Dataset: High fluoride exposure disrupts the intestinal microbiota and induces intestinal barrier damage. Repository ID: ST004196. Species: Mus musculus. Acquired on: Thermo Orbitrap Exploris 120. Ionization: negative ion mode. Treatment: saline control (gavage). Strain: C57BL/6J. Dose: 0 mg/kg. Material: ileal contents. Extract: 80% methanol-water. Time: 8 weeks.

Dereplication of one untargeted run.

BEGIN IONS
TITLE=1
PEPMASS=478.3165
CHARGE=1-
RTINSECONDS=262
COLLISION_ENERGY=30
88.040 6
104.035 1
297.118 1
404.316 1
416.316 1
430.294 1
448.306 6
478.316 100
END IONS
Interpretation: Fragments: 448.306 C26H42NO5-, 416.316 C26H42NO3-, 88.040 C3H6NO2-. Ion formula C27H44NO6-; adduct and structure open. Class: Steroids and steroid derivatives.

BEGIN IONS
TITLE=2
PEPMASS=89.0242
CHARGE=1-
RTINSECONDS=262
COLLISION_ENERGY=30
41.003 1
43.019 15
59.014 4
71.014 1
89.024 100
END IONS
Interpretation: Fragments: 71.014 C3H3O2-, 59.014 C2H3O2-, 43.019 C2H3O-, 41.003 C2HO-. Ion formula C3H5O3-; adduct and structure open.

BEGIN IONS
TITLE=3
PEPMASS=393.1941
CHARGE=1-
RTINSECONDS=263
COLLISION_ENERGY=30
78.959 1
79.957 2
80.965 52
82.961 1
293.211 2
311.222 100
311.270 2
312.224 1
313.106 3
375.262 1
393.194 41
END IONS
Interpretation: Fragments: 311.222 C18H31O4-, 80.965 HO3S-. Ion formula C18H33O7S-; adduct and structure open.
